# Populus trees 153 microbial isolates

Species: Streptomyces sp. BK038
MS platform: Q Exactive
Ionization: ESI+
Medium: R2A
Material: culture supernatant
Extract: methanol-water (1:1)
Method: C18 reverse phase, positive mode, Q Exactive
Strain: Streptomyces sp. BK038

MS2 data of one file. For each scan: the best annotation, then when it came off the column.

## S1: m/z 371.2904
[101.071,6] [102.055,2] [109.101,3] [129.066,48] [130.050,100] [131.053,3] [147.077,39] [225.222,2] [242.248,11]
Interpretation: Ion C20H39N2O4+, likely [M+H]+ of C20H38N2O4; structure open. Class: Carboxylic acids and derivatives. Observed at 7.3 min.
Chance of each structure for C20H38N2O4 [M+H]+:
  5-amino-5-oxo-2-(pentadecanoylamino)pentanoic acid, CCCCCCCCCCCCCCC(=O)NC(CCC(N)=O)C(=O)O (in silico) 9%
  none of these 91%
Fragment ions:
  101.071 C4H9N2O+
  129.066 C5H9N2O2+
  130.050 C5H8NO3+
  147.077 C5H11N2O3+
  242.248 C15H32NO+

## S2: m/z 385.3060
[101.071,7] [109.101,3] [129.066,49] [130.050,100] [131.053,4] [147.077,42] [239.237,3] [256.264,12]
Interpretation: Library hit: Gln-C16:0; C21H40N2O4; [M+H]+; CCCCCCCCCCCCCCCC(=O)NC(CCC(N)=O)C(=O)O. Chain, branch and double-bond positions are not determined. Observed at 7.6 min.
Fragment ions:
  101.071 C4H9N2O+
  109.101 C8H13+
  129.066 C5H9N2O2+
  130.050 C5H8NO3+
  147.077 C5H11N2O3+
  239.237 C16H31O+
  256.264 C16H34NO+

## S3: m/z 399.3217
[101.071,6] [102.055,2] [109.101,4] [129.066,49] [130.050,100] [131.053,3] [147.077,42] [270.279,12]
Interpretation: Ion C22H43N2O4+, likely [M+H]+ of C22H42N2O4; structure open. Class: Carboxylic acids and derivatives. Observed at 7.7 min.
Chance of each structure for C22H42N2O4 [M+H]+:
  5-amino-2-(heptadecanoylamino)-5-oxopentanoic acid, CCCCCCCCCCCCCCCCC(=O)NC(CCC(N)=O)C(=O)O (in silico) 12%
  none of these 88%
Fragment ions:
  101.071 C4H9N2O+
  129.066 C5H9N2O2+
  130.050 C5H8NO3+
  147.077 C5H11N2O3+
  270.279 C17H36NO+

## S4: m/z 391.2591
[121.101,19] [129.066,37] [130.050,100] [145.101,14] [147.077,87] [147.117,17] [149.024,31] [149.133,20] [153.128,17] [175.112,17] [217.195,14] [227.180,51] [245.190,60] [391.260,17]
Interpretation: Ion C22H35N2O4+, likely [M+H]+ of C22H34N2O4; structure open. Observed at 5.0 min.
Fragment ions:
  121.101 C9H13+
  129.066 C5H9N2O2+
  130.050 C5H8NO3+
  145.101 C11H13+
  147.077 C5H11N2O3+
  147.117 C11H15+
  149.024 C8H5O3+
  149.133 C11H17+
  153.128 C10H17O+
  175.112 C12H15O+
  217.195 C16H25+
  227.180 C17H23+
  245.190 C17H25O+
  391.260 C22H35N2O4+ (precursor)

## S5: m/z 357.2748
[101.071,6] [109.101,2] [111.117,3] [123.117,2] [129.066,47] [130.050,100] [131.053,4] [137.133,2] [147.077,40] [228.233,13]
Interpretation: [M+H]+ of Gln-C14:0 (C19H36N2O4); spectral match. CCCCCCCCCCCCCC(=O)NC(CCC(N)=O)C(=O)O Chain, branch and double-bond positions are not determined. Observed at 7.0 min.
Fragment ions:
  101.071 C4H9N2O+
  109.101 C8H13+
  111.117 C8H15+
  123.117 C9H15+
  129.066 C5H9N2O2+
  130.050 C5H8NO3+
  137.133 C10H17+
  147.077 C5H11N2O3+
  228.233 C14H30NO+

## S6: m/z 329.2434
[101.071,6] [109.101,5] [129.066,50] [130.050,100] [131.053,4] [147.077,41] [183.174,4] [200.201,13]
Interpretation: Level 2: C17H32N2O4 | [M+H]+ | C(CCCCCCCC)CCC(=O)NC(CCC(N)=O)C(=O)O The spectrum does not place double bonds or branches. Observed at 6.2 min.
Fragment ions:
  101.071 C4H9N2O+
  109.101 C8H13+
  129.066 C5H9N2O2+
  130.050 C5H8NO3+
  147.077 C5H11N2O3+
  183.174 C12H23O+
  200.201 C12H26NO+

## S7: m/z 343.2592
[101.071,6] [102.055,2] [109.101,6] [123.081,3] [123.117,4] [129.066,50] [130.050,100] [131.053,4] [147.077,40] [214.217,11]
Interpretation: Ion C18H35N2O4+, likely [M+H]+ of C18H34N2O4; structure open. Class: Carboxylic acids and derivatives. Observed at 6.5 min.
Fragment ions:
  101.071 C4H9N2O+
  109.101 C8H13+
  123.117 C9H15+
  129.066 C5H9N2O2+
  130.050 C5H8NO3+
  147.077 C5H11N2O3+
  214.217 C13H28NO+
